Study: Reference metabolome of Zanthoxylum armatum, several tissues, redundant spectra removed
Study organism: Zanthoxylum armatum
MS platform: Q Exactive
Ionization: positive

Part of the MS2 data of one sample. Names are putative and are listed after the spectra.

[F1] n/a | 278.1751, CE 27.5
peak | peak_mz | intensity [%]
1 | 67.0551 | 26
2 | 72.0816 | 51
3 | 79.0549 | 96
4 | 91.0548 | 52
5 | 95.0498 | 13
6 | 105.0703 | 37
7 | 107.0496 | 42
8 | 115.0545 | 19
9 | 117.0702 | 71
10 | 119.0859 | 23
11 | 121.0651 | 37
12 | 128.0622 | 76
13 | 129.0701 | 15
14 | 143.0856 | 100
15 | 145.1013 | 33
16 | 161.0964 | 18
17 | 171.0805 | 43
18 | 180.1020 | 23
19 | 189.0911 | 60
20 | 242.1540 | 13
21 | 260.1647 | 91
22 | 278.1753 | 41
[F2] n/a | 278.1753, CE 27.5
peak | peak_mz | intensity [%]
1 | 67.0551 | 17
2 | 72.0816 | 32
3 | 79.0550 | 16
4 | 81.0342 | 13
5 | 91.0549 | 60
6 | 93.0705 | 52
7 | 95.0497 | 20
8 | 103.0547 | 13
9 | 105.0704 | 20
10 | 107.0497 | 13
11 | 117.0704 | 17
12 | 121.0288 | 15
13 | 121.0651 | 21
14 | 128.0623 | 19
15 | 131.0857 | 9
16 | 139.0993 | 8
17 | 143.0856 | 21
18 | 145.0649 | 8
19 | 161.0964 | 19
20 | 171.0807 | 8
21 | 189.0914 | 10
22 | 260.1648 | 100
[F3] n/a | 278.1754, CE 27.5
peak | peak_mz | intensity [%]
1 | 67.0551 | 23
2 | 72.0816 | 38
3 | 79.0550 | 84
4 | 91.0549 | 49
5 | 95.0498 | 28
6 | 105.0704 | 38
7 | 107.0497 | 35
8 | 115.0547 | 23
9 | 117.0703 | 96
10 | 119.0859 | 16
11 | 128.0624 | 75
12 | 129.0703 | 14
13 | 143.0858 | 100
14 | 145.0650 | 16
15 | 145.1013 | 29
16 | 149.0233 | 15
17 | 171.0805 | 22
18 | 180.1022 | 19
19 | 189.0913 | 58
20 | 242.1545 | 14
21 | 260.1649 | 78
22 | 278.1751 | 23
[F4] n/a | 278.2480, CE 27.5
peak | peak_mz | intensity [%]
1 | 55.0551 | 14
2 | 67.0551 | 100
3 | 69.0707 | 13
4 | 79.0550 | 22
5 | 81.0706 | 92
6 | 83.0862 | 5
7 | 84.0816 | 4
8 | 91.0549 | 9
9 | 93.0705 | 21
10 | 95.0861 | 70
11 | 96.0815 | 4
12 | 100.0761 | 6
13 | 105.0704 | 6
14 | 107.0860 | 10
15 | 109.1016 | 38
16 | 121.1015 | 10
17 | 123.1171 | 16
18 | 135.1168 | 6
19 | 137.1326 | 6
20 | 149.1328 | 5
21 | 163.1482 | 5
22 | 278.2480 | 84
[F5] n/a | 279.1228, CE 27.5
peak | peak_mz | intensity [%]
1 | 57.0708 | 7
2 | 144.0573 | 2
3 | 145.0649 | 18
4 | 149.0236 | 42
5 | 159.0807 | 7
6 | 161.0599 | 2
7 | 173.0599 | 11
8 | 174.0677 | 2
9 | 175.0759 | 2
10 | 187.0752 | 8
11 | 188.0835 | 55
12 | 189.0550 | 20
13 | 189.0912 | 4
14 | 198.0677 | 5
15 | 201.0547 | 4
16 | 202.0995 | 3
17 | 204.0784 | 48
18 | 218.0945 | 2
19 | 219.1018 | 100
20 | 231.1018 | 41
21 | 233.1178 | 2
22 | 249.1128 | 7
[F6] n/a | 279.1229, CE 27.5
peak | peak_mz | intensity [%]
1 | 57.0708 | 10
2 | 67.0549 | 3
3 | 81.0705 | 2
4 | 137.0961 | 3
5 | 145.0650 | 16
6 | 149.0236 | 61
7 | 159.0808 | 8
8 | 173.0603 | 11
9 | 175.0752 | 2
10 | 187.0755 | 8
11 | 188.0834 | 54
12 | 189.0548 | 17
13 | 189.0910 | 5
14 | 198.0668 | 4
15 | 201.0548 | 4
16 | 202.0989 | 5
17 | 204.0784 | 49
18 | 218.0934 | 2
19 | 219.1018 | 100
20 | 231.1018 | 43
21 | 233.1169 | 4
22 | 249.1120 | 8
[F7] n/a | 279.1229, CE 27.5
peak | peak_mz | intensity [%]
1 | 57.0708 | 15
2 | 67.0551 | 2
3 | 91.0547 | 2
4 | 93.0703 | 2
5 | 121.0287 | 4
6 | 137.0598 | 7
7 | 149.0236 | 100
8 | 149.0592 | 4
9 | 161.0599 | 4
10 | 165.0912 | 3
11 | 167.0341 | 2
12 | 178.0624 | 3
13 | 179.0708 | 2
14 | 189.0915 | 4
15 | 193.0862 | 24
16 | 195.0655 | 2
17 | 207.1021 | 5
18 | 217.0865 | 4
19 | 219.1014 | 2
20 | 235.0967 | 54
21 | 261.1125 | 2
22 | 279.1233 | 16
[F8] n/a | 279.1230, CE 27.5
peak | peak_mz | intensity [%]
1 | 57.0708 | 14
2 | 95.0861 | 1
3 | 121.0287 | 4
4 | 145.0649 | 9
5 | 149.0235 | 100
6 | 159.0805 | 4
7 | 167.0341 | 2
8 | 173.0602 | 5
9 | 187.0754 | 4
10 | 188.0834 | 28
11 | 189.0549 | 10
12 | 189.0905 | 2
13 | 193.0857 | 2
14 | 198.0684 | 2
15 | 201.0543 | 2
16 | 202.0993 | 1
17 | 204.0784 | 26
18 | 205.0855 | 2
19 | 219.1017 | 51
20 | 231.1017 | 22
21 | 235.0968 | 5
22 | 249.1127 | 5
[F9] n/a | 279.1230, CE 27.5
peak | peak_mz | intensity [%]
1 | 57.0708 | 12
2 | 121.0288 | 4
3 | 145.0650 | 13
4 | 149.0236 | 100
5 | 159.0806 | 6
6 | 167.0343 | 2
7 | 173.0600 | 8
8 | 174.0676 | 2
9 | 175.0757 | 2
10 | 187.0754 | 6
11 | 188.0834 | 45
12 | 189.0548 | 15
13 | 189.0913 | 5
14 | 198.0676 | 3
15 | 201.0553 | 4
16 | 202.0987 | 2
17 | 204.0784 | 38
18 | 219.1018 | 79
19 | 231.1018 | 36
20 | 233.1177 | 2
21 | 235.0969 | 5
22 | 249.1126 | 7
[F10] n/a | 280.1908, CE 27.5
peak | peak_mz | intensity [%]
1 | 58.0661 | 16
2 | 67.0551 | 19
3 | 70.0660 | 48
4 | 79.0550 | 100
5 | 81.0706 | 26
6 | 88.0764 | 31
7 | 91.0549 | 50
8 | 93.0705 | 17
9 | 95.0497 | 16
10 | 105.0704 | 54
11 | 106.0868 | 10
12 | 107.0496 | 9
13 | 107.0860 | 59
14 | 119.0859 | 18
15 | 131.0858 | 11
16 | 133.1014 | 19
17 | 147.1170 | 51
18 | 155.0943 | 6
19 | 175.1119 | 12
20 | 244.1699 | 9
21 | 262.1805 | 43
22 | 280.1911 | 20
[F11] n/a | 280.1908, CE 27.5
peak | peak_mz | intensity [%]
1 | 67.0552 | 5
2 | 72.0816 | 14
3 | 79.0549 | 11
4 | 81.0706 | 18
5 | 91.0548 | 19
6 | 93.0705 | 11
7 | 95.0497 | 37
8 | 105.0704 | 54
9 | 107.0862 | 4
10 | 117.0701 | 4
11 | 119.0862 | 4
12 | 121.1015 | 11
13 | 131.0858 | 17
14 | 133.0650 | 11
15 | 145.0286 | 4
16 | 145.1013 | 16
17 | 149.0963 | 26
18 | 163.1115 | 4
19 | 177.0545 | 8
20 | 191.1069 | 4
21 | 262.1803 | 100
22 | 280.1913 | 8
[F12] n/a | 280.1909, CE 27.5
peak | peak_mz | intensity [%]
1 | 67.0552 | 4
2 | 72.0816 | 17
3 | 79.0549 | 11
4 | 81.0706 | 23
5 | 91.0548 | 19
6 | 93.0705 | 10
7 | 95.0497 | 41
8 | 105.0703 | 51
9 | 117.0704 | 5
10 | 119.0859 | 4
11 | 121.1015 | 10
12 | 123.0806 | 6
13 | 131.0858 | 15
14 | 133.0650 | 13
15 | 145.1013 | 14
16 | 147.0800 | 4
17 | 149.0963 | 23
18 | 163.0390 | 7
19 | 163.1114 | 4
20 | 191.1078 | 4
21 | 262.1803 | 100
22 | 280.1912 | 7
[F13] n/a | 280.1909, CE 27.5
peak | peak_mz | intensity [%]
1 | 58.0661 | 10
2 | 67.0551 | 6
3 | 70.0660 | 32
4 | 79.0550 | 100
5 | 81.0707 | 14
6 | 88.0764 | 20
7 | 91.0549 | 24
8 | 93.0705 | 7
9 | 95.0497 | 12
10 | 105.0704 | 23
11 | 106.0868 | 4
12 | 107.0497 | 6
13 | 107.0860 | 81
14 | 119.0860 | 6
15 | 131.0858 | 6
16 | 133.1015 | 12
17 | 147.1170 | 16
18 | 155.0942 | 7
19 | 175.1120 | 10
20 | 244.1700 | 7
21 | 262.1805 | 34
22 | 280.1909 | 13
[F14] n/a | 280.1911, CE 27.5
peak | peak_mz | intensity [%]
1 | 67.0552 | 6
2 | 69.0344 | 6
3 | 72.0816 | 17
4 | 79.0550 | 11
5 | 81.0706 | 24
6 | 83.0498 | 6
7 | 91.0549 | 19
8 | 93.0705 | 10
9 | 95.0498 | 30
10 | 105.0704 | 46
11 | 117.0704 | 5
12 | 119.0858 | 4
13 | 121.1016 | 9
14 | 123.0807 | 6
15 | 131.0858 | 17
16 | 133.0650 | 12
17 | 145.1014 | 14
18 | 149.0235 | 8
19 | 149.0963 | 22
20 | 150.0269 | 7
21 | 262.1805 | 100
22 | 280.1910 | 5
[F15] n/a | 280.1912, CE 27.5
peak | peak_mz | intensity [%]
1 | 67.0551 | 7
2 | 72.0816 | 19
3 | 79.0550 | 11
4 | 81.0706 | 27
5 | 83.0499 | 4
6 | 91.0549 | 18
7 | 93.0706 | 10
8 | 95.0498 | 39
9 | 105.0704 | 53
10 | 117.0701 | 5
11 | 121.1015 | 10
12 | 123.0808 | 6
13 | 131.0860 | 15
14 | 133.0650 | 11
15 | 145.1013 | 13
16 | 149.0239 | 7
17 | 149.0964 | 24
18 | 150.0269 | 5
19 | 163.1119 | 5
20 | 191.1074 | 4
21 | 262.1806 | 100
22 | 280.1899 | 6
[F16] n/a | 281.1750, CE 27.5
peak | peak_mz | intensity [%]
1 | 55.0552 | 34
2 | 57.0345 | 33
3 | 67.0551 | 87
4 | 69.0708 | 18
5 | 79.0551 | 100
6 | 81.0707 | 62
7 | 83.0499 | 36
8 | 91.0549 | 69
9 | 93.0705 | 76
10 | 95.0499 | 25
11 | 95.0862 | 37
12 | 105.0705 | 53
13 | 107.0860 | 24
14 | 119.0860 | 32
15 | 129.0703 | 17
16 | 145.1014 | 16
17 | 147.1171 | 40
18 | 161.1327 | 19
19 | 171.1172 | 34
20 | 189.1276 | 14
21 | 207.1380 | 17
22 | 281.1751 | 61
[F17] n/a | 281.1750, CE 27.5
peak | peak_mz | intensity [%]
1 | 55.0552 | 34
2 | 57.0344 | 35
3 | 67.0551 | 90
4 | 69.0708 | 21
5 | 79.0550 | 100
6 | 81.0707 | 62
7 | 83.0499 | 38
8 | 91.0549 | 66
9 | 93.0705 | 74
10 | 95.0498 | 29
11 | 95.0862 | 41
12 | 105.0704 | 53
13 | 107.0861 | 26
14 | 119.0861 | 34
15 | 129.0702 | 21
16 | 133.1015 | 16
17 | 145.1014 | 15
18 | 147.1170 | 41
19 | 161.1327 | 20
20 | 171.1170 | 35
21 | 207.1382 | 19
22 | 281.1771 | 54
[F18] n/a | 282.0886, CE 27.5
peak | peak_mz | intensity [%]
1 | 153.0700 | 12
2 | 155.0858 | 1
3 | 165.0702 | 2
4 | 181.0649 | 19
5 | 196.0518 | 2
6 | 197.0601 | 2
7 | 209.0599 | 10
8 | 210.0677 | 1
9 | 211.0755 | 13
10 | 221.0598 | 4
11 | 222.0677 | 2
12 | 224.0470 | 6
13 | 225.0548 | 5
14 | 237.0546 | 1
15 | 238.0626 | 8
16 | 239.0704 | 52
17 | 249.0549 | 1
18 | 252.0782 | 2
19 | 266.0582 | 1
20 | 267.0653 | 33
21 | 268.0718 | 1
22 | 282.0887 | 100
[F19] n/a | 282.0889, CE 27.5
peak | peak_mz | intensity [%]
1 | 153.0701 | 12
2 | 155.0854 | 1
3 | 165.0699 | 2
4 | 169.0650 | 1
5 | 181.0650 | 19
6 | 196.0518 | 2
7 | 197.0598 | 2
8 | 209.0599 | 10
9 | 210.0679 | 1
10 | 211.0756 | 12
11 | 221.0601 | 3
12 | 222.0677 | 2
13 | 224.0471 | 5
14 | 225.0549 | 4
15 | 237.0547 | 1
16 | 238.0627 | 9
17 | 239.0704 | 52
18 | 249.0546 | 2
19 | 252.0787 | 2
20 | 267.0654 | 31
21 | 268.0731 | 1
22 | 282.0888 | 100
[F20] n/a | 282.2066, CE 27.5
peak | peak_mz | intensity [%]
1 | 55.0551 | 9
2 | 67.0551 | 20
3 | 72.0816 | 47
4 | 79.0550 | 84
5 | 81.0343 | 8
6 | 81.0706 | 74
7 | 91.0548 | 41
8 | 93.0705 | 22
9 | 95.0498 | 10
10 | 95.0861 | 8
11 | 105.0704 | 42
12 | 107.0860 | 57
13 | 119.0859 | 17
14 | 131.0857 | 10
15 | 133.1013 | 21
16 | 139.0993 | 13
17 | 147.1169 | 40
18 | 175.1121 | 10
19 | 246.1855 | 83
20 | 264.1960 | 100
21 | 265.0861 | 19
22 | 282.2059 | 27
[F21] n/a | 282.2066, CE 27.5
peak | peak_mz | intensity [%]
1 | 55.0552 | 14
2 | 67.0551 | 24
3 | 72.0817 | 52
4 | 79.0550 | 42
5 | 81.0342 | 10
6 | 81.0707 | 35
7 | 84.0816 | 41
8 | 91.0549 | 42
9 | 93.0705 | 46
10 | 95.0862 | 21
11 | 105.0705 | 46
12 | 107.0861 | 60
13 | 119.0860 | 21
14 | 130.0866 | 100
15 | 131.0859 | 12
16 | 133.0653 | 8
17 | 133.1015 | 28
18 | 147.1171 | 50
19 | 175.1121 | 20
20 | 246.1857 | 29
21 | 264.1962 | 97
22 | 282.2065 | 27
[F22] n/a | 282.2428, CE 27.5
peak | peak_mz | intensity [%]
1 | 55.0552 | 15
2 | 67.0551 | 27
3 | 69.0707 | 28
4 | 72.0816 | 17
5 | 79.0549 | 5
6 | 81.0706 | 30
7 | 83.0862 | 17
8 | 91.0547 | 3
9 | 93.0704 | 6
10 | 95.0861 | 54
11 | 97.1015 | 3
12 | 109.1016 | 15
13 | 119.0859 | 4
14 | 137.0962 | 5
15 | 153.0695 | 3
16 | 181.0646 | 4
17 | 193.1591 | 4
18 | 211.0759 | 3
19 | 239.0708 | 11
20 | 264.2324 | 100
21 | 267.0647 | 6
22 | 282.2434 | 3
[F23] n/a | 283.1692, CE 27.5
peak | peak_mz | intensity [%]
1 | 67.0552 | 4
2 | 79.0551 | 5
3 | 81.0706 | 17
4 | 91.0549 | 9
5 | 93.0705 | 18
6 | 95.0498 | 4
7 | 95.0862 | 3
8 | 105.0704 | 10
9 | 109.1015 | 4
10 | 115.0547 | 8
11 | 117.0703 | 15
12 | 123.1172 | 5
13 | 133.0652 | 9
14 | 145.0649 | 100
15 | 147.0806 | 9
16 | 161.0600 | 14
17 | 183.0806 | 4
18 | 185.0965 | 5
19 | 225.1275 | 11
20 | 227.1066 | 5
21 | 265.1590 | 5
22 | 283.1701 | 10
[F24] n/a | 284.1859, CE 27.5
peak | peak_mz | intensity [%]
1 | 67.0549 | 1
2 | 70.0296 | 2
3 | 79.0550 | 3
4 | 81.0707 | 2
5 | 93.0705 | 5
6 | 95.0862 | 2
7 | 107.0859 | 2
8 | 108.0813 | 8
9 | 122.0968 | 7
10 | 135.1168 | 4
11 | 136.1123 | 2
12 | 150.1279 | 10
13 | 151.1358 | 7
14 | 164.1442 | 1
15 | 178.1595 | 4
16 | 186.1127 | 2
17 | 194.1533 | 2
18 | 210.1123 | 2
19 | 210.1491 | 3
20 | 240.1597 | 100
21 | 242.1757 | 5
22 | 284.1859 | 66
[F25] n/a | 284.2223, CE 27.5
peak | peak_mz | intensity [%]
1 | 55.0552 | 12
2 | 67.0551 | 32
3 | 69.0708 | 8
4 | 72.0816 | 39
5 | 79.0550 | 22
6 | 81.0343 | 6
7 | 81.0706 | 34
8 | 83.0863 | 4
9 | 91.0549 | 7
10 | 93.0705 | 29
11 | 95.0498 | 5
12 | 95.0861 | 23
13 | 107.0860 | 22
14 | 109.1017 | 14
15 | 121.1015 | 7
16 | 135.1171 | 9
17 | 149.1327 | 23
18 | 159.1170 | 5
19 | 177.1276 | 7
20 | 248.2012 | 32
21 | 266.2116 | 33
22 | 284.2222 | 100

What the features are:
F1 (278.1751): Likely formula C16H23NO3 ([M+H]+, ion C16H24NO3+).
Assigned peaks: 278.1753: C16H24NO3+ (precursor); 260.1647: C16H22NO2+ (H2O lost); 242.1540: C16H20NO+ (2 H2O lost); 189.0911: C12H13O2+ (C4H11NO lost); 180.1020: C10H14NO2+ (C6H10O lost); 161.0964: C11H13O+ (C5H11NO2 lost); 145.1013: C11H13+ (C5H11NO3 lost); 143.0856: C11H11+ (C5H13NO3 lost); 129.0701: C10H9+ (C6H15NO3 lost); 128.0622: C10H8+•; 121.0651: C8H9O+ (C8H15NO2 lost); 119.0859: C9H11+ (C7H13NO3 lost); 117.0702: C9H9+ (C7H15NO3 lost); 115.0545: C9H7+ (C7H17NO3 lost); 107.0496: C7H7O+ (C9H17NO2 lost); 105.0703: C8H9+ (C8H15NO3 lost); 95.0498: C6H7O+ (C10H17NO2 lost); 91.0548: C7H7+ (C9H17NO3 lost); 79.0549: C6H7+ (C10H17NO3 lost); 72.0816: C4H10N+; 67.0551: C5H7+
F2 (278.1753): Likely formula C16H23NO3 ([M+H]+, ion C16H24NO3+).
Assigned peaks: 260.1648: C16H22NO2+ (H2O lost); 189.0914: C12H13O2+ (C4H11NO lost); 161.0964: C11H13O+ (C5H11NO2 lost); 145.0649: C10H9O+ (C6H15NO2 lost); 143.0856: C11H11+ (C5H13NO3 lost); 131.0857: C10H11+ (C6H13NO3 lost); 128.0623: C10H8+•; 121.0651: C8H9O+ (C8H15NO2 lost); 121.0288: C7H5O2+ (C9H19NO lost); 117.0704: C9H9+ (C7H15NO3 lost); 107.0497: C7H7O+ (C9H17NO2 lost); 105.0704: C8H9+ (C8H15NO3 lost); 103.0547: C8H7+ (C8H17NO3 lost); 95.0497: C6H7O+ (C10H17NO2 lost); 93.0705: C7H9+ (C9H15NO3 lost); 91.0549: C7H7+ (C9H17NO3 lost); 81.0342: C5H5O+ (C11H19NO2 lost); 79.0550: C6H7+ (C10H17NO3 lost); 72.0816: C4H10N+; 67.0551: C5H7+
Chance of each structure for C16H23NO3 [M+H]+: CC(C)(O)CNC(=O)C=CCCC=CC=CC=CC=O (in silico) 0.21; other 0.79
F3 (278.1754): Likely formula C16H23NO3 ([M+H]+, ion C16H24NO3+).
Assigned peaks: 278.1751: C16H24NO3+ (precursor); 260.1649: C16H22NO2+ (H2O lost); 242.1545: C16H20NO+ (2 H2O lost); 189.0913: C12H13O2+ (C4H11NO lost); 180.1022: C10H14NO2+ (C6H10O lost); 149.0233: C8H5O3+ (C8H19N lost); 145.1013: C11H13+ (C5H11NO3 lost); 145.0650: C10H9O+ (C6H15NO2 lost); 143.0858: C11H11+ (C5H13NO3 lost); 129.0703: C10H9+ (C6H15NO3 lost); 128.0624: C10H8+•; 119.0859: C9H11+ (C7H13NO3 lost); 117.0703: C9H9+ (C7H15NO3 lost); 115.0547: C9H7+ (C7H17NO3 lost); 107.0497: C7H7O+ (C9H17NO2 lost); 105.0704: C8H9+ (C8H15NO3 lost); 95.0498: C6H7O+ (C10H17NO2 lost); 91.0549: C7H7+ (C9H17NO3 lost); 79.0550: C6H7+ (C10H17NO3 lost); 72.0816: C4H10N+; 67.0551: C5H7+
F4 (278.2480): Ion formula C18H32NO+; adduct and structure open.
Assigned peaks: 278.2480: C18H32NO+ (precursor); 163.1482: C12H19+ (C6H13NO lost); 149.1328: C11H17+ (C7H15NO lost); 137.1326: C10H17+ (C8H15NO lost); 135.1168: C10H15+ (C8H17NO lost); 123.1171: C9H15+ (C9H17NO lost); 121.1015: C9H13+ (C9H19NO lost); 109.1016: C8H13+ (C10H19NO lost); 107.0860: C8H11+ (C10H21NO lost); 105.0704: C8H9+ (C10H23NO lost); 100.0761: C5H10NO+ (C13H22 lost); 95.0861: C7H11+ (C11H21NO lost); 93.0705: C7H9+ (C11H23NO lost); 91.0549: C7H7+ (C11H25NO lost); 84.0816: C5H10N+ (C13H22O lost); 83.0862: C6H11+ (C12H21NO lost); 81.0706: C6H9+ (C12H23NO lost); 79.0550: C6H7+ (C12H25NO lost); 69.0707: C5H9+; 67.0551: C5H7+; 55.0551: C4H7+
F5 (279.1228): Ion formula C15H19O5+; adduct and structure open.
Assigned peaks: 249.1128: C14H17O4+ (CH2O lost); 231.1018: C14H15O3+ (CH4O2 lost); 219.1018: C13H15O3+ (C2H4O2 lost); 204.0784: C12H12O3+•; 189.0550: C11H9O3+ (C4H10O2 lost); 188.0835: C12H12O2+•; 187.0752: C12H11O2+ (C3H8O3 lost); 173.0599: C11H9O2+ (C4H10O3 lost); 159.0807: C11H11O+ (C4H8O4 lost); 149.0236: C8H5O3+ (C7H14O2 lost); 145.0649: C10H9O+ (C5H10O4 lost); 57.0708: C4H9+
F6 (279.1229): Ion formula C15H19O5+; adduct and structure open.
Assigned peaks: 249.1120: C14H17O4+ (CH2O lost); 231.1018: C14H15O3+ (CH4O2 lost); 219.1018: C13H15O3+ (C2H4O2 lost); 204.0784: C12H12O3+•; 201.0548: C12H9O3+ (C3H10O2 lost); 189.0910: C12H13O2+ (C3H6O3 lost); 189.0548: C11H9O3+ (C4H10O2 lost); 188.0834: C12H12O2+•; 187.0755: C12H11O2+ (C3H8O3 lost); 173.0603: C11H9O2+ (C4H10O3 lost); 159.0808: C11H11O+ (C4H8O4 lost); 149.0236: C8H5O3+ (C7H14O2 lost); 145.0650: C10H9O+ (C5H10O4 lost); 57.0708: C4H9+
F7 (279.1229): Ion formula C15H19O5+; adduct and structure open.
Assigned peaks: 279.1233: C15H19O5+ (precursor); 235.0967: C13H15O4+ (C2H4O lost); 207.1021: C12H15O3+ (C3H4O2 lost); 193.0862: C11H13O3+ (C4H6O2 lost); 189.0915: C12H13O2+ (C3H6O3 lost); 149.0236: C8H5O3+ (C7H14O2 lost); 137.0598: C8H9O2+ (C7H10O3 lost); 121.0287: C7H5O2+ (C8H14O3 lost); 57.0708: C4H9+
F8 (279.1230): Ion formula C15H19O5+; adduct and structure open.
Assigned peaks: 249.1127: C14H17O4+ (CH2O lost); 235.0968: C13H15O4+ (C2H4O lost); 231.1017: C14H15O3+ (CH4O2 lost); 219.1017: C13H15O3+ (C2H4O2 lost); 204.0784: C12H12O3+•; 189.0549: C11H9O3+ (C4H10O2 lost); 188.0834: C12H12O2+•; 173.0602: C11H9O2+ (C4H10O3 lost); 149.0235: C8H5O3+ (C7H14O2 lost); 145.0649: C10H9O+ (C5H10O4 lost); 121.0287: C7H5O2+ (C8H14O3 lost); 57.0708: C4H9+
F9 (279.1230): Ion formula C15H19O5+; adduct and structure open.
Assigned peaks: 249.1126: C14H17O4+ (CH2O lost); 235.0969: C13H15O4+ (C2H4O lost); 231.1018: C14H15O3+ (CH4O2 lost); 219.1018: C13H15O3+ (C2H4O2 lost); 204.0784: C12H12O3+•; 189.0913: C12H13O2+ (C3H6O3 lost); 189.0548: C11H9O3+ (C4H10O2 lost); 188.0834: C12H12O2+•; 187.0754: C12H11O2+ (C3H8O3 lost); 173.0600: C11H9O2+ (C4H10O3 lost); 159.0806: C11H11O+ (C4H8O4 lost); 149.0236: C8H5O3+ (C7H14O2 lost); 145.0650: C10H9O+ (C5H10O4 lost); 57.0708: C4H9+
F10 (280.1908): Ion formula C16H26NO3+; adduct and structure open.
Assigned peaks: 280.1911: C16H26NO3+ (precursor); 262.1805: C16H24NO2+ (H2O lost); 244.1699: C16H22NO+ (2 H2O lost); 175.1119: C12H15O+ (C4H11NO2 lost); 147.1170: C11H15+ (C5H11NO3 lost); 133.1014: C10H13+ (C6H13NO3 lost); 131.0858: C10H11+ (C6H15NO3 lost); 119.0859: C9H11+ (C7H15NO3 lost); 107.0860: C8H11+ (C8H15NO3 lost); 107.0496: C7H7O+ (C9H19NO2 lost); 106.0868: C4H12NO2+ (C12H14O lost); 105.0704: C8H9+ (C8H17NO3 lost); 95.0497: C6H7O+ (C10H19NO2 lost); 93.0705: C7H9+ (C9H17NO3 lost); 91.0549: C7H7+ (C9H19NO3 lost); 88.0764: C4H10NO+ (C12H16O2 lost); 81.0706: C6H9+ (C10H17NO3 lost); 79.0550: C6H7+; 70.0660: C4H8N+; 67.0551: C5H7+; 58.0661: C3H8N+
F11 (280.1908): Ion formula C16H26NO3+; adduct and structure open.
Assigned peaks: 280.1913: C16H26NO3+ (precursor); 262.1803: C16H24NO2+ (H2O lost); 149.0963: C10H13O+ (C6H13NO2 lost); 145.1013: C11H13+ (C5H13NO3 lost); 133.0650: C9H9O+ (C7H17NO2 lost); 131.0858: C10H11+ (C6H15NO3 lost); 121.1015: C9H13+ (C7H13NO3 lost); 105.0704: C8H9+ (C8H17NO3 lost); 95.0497: C6H7O+ (C10H19NO2 lost); 93.0705: C7H9+ (C9H17NO3 lost); 91.0548: C7H7+ (C9H19NO3 lost); 81.0706: C6H9+ (C10H17NO3 lost); 79.0549: C6H7+; 72.0816: C4H10N+; 67.0552: C5H7+
F12 (280.1909): Ion formula C16H26NO3+; adduct and structure open.
Assigned peaks: 280.1912: C16H26NO3+ (precursor); 262.1803: C16H24NO2+ (H2O lost); 149.0963: C10H13O+ (C6H13NO2 lost); 145.1013: C11H13+ (C5H13NO3 lost); 133.0650: C9H9O+ (C7H17NO2 lost); 131.0858: C10H11+ (C6H15NO3 lost); 123.0806: C8H11O+ (C8H15NO2 lost); 121.1015: C9H13+ (C7H13NO3 lost); 119.0859: C9H11+ (C7H15NO3 lost); 117.0704: C9H9+ (C7H17NO3 lost); 105.0703: C8H9+ (C8H17NO3 lost); 95.0497: C6H7O+ (C10H19NO2 lost); 93.0705: C7H9+ (C9H17NO3 lost); 91.0548: C7H7+ (C9H19NO3 lost); 81.0706: C6H9+ (C10H17NO3 lost); 79.0549: C6H7+; 72.0816: C4H10N+; 67.0552: C5H7+
F13 (280.1909): Ion formula C16H26NO3+; adduct and structure open.
Assigned peaks: 280.1909: C16H26NO3+ (precursor); 262.1805: C16H24NO2+ (H2O lost); 244.1700: C16H22NO+ (2 H2O lost); 175.1120: C12H15O+ (C4H11NO2 lost); 147.1170: C11H15+ (C5H11NO3 lost); 133.1015: C10H13+ (C6H13NO3 lost); 131.0858: C10H11+ (C6H15NO3 lost); 119.0860: C9H11+ (C7H15NO3 lost); 107.0860: C8H11+ (C8H15NO3 lost); 107.0497: C7H7O+ (C9H19NO2 lost); 106.0868: C4H12NO2+ (C12H14O lost); 105.0704: C8H9+ (C8H17NO3 lost); 95.0497: C6H7O+ (C10H19NO2 lost); 93.0705: C7H9+ (C9H17NO3 lost); 91.0549: C7H7+ (C9H19NO3 lost); 88.0764: C4H10NO+ (C12H16O2 lost); 81.0707: C6H9+ (C10H17NO3 lost); 79.0550: C6H7+; 70.0660: C4H8N+; 67.0551: C5H7+; 58.0661: C3H8N+
F14 (280.1911): Ion formula C16H26NO3+; adduct and structure open.
Assigned peaks: 280.1910: C16H26NO3+ (precursor); 262.1805: C16H24NO2+ (H2O lost); 149.0963: C10H13O+ (C6H13NO2 lost); 149.0235: C8H5O3+ (C8H21N lost); 145.1014: C11H13+ (C5H13NO3 lost); 133.0650: C9H9O+ (C7H17NO2 lost); 131.0858: C10H11+ (C6H15NO3 lost); 123.0807: C8H11O+ (C8H15NO2 lost); 121.1016: C9H13+ (C7H13NO3 lost); 119.0858: C9H11+ (C7H15NO3 lost); 117.0704: C9H9+ (C7H17NO3 lost); 105.0704: C8H9+ (C8H17NO3 lost); 95.0498: C6H7O+ (C10H19NO2 lost); 93.0705: C7H9+ (C9H17NO3 lost); 91.0549: C7H7+ (C9H19NO3 lost); 83.0498: C5H7O+ (C11H19NO2 lost); 81.0706: C6H9+ (C10H17NO3 lost); 79.0550: C6H7+; 72.0816: C4H10N+; 69.0344: C4H5O+; 67.0552: C5H7+
F15 (280.1912): Ion formula C16H26NO3+; adduct and structure open.
Assigned peaks: 280.1899: C16H26NO3+ (precursor); 262.1806: C16H24NO2+ (H2O lost); 191.1074: C12H15O2+ (C4H11NO lost); 163.1119: C11H15O+ (C5H11NO2 lost); 149.0964: C10H13O+ (C6H13NO2 lost); 149.0239: C8H5O3+ (C8H21N lost); 145.1013: C11H13+ (C5H13NO3 lost); 133.0650: C9H9O+ (C7H17NO2 lost); 131.0860: C10H11+ (C6H15NO3 lost); 123.0808: C8H11O+ (C8H15NO2 lost); 121.1015: C9H13+ (C7H13NO3 lost); 117.0701: C9H9+ (C7H17NO3 lost); 105.0704: C8H9+ (C8H17NO3 lost); 95.0498: C6H7O+ (C10H19NO2 lost); 93.0706: C7H9+ (C9H17NO3 lost); 91.0549: C7H7+ (C9H19NO3 lost); 81.0706: C6H9+ (C10H17NO3 lost); 79.0550: C6H7+; 72.0816: C4H10N+; 67.0551: C5H7+
F16 (281.1750): Ion formula C16H25O4+; adduct and structure open.
Assigned peaks: 281.1751: C16H25O4+ (precursor); 207.1380: C13H19O2+ (C3H6O2 lost); 189.1276: C13H17O+ (C3H8O3 lost); 171.1172: C13H15+ (C3H10O4 lost); 161.1327: C12H17+ (C4H8O4 lost); 147.1171: C11H15+ (C5H10O4 lost); 145.1014: C11H13+ (C5H12O4 lost); 129.0703: C10H9+ (C6H16O4 lost); 119.0860: C9H11+ (C7H14O4 lost); 107.0860: C8H11+ (C8H14O4 lost); 105.0705: C8H9+ (C8H16O4 lost); 95.0862: C7H11+ (C9H14O4 lost); 95.0499: C6H7O+ (C10H18O3 lost); 93.0705: C7H9+ (C9H16O4 lost); 91.0549: C7H7+ (C9H18O4 lost); 83.0499: C5H7O+ (C11H18O3 lost); 81.0707: C6H9+; 79.0551: C6H7+; 69.0708: C5H9+; 67.0551: C5H7+; 57.0345: C3H5O+; 55.0552: C4H7+
F17 (281.1750): Ion formula C16H25O4+; adduct and structure open.
Assigned peaks: 281.1771: C16H25O4+ (precursor); 207.1382: C13H19O2+ (C3H6O2 lost); 171.1170: C13H15+ (C3H10O4 lost); 161.1327: C12H17+ (C4H8O4 lost); 147.1170: C11H15+ (C5H10O4 lost); 145.1014: C11H13+ (C5H12O4 lost); 133.1015: C10H13+ (C6H12O4 lost); 129.0702: C10H9+ (C6H16O4 lost); 119.0861: C9H11+ (C7H14O4 lost); 107.0861: C8H11+ (C8H14O4 lost); 105.0704: C8H9+ (C8H16O4 lost); 95.0862: C7H11+ (C9H14O4 lost); 95.0498: C6H7O+ (C10H18O3 lost); 93.0705: C7H9+ (C9H16O4 lost); 91.0549: C7H7+ (C9H18O4 lost); 83.0499: C5H7O+ (C11H18O3 lost); 81.0707: C6H9+; 79.0550: C6H7+; 69.0708: C5H9+; 67.0551: C5H7+; 57.0344: C3H5O+; 55.0552: C4H7+
F18 (282.0886): Not annotated.
F19 (282.0889): Not annotated.
F20 (282.2066): Likely formula C16H27NO3 ([M+H]+, ion C16H28NO3+).
Assigned peaks: 282.2059: C16H28NO3+ (precursor); 264.1960: C16H26NO2+ (H2O lost); 246.1855: C16H24NO+ (2 H2O lost); 147.1169: C11H15+ (C5H13NO3 lost); 133.1013: C10H13+ (C6H15NO3 lost); 131.0857: C10H11+ (C6H17NO3 lost); 119.0859: C9H11+ (C7H17NO3 lost); 107.0860: C8H11+ (C8H17NO3 lost); 105.0704: C8H9+ (C8H19NO3 lost); 95.0861: C7H11+ (C9H17NO3 lost); 95.0498: C6H7O+ (C10H21NO2 lost); 93.0705: C7H9+ (C9H19NO3 lost); 91.0548: C7H7+ (C9H21NO3 lost); 81.0706: C6H9+; 81.0343: C5H5O+; 79.0550: C6H7+; 72.0816: C4H10N+; 67.0551: C5H7+; 55.0551: C4H7+
Chance of each structure for C16H27NO3 [M+H]+: CCC(O)C=CC=CCCC=CC(=O)NCC(C)(C)O 0.39; CCC=CC=CC(O)CCC=CC(=O)NCC(C)(C)O (in silico) 0.03; CCCC=CC=CC(O)CC=CC(=O)NCC(C)(C)O (in silico) 0.03; other 0.55
F21 (282.2066): Likely formula C16H27NO3 ([M+H]+, ion C16H28NO3+).
Assigned peaks: 282.2065: C16H28NO3+ (precursor); 264.1962: C16H26NO2+ (H2O lost); 246.1857: C16H24NO+ (2 H2O lost); 147.1171: C11H15+ (C5H13NO3 lost); 133.1015: C10H13+ (C6H15NO3 lost); 133.0653: C9H9O+ (C7H19NO2 lost); 131.0859: C10H11+ (C6H17NO3 lost); 130.0866: C6H12NO2+ (C10H16O lost); 119.0860: C9H11+ (C7H17NO3 lost); 107.0861: C8H11+ (C8H17NO3 lost); 105.0705: C8H9+ (C8H19NO3 lost); 95.0862: C7H11+ (C9H17NO3 lost); 93.0705: C7H9+ (C9H19NO3 lost); 91.0549: C7H7+ (C9H21NO3 lost); 84.0816: C5H10N+ (C11H18O3 lost); 81.0707: C6H9+; 81.0342: C5H5O+; 79.0550: C6H7+; 72.0817: C4H10N+; 67.0551: C5H7+; 55.0552: C4H7+
F22 (282.2428): Ion formula C17H32NO2+; adduct and structure open.
Assigned peaks: 282.2434: C17H32NO2+ (precursor); 264.2324: C17H30NO+ (H2O lost); 137.0962: C9H13O+ (C8H19NO lost); 119.0859: C9H11+ (C8H21NO2 lost); 109.1016: C8H13+ (C9H19NO2 lost); 95.0861: C7H11+ (C10H21NO2 lost); 93.0704: C7H9+ (C10H23NO2 lost); 83.0862: C6H11+ (C11H21NO2 lost); 81.0706: C6H9+; 79.0549: C6H7+; 72.0816: C4H10N+; 69.0707: C5H9+; 67.0551: C5H7+; 55.0552: C4H7+
F23 (283.1692): Ion formula C19H23O2+; adduct and structure open.
Assigned peaks: 283.1701: C19H23O2+ (precursor); 265.1590: C19H21O+ (H2O lost); 227.1066: C15H15O2+ (C4H8 lost); 225.1275: C16H17O+ (C3H6O lost); 185.0965: C13H13O+ (C6H10O lost); 161.0600: C10H9O2+ (C9H14 lost); 147.0806: C10H11O+ (C9H12O lost); 145.0649: C10H9O+ (C9H14O lost); 133.0652: C9H9O+ (C10H14O lost); 123.1172: C9H15+ (C10H8O2 lost); 117.0703: C9H9+ (C10H14O2 lost); 115.0547: C9H7+ (C10H16O2 lost); 105.0704: C8H9+ (C11H14O2 lost); 93.0705: C7H9+ (C12H14O2 lost); 91.0549: C7H7+ (C12H16O2 lost); 81.0706: C6H9+; 79.0551: C6H7+
F24 (284.1859): Ion formula C15H26NO4+; adduct and structure open.
Assigned peaks: 284.1859: C15H26NO4+ (precursor); 242.1757: C13H24NO3+ (C2H2O lost); 240.1597: C13H22NO3+ (C2H4O lost); 178.1595: C12H20N+ (C3H6O4 lost); 150.1279: C10H16N+ (C5H10O4 lost); 122.0968: C8H12N+ (C7H14O4 lost); 108.0813: C7H10N+ (C8H16O4 lost); 93.0705: C7H9+ (C8H17NO4 lost)
F25 (284.2223): Likely formula C16H29NO3 ([M+H]+, ion C16H30NO3+).
Assigned peaks: 284.2222: C16H30NO3+ (precursor); 266.2116: C16H28NO2+ (H2O lost); 248.2012: C16H26NO+ (2 H2O lost); 149.1327: C11H17+ (C5H13NO3 lost); 135.1171: C10H15+ (C6H15NO3 lost); 121.1015: C9H13+ (C7H17NO3 lost); 109.1017: C8H13+ (C8H17NO3 lost); 107.0860: C8H11+ (C8H19NO3 lost); 95.0861: C7H11+ (C9H19NO3 lost); 95.0498: C6H7O+ (C10H23NO2 lost); 93.0705: C7H9+ (C9H21NO3 lost); 91.0549: C7H7+ (C9H23NO3 lost); 83.0863: C6H11+; 81.0706: C6H9+; 81.0343: C5H5O+; 79.0550: C6H7+; 72.0816: C4H10N+; 69.0708: C5H9+; 67.0551: C5H7+; 55.0552: C4H7+
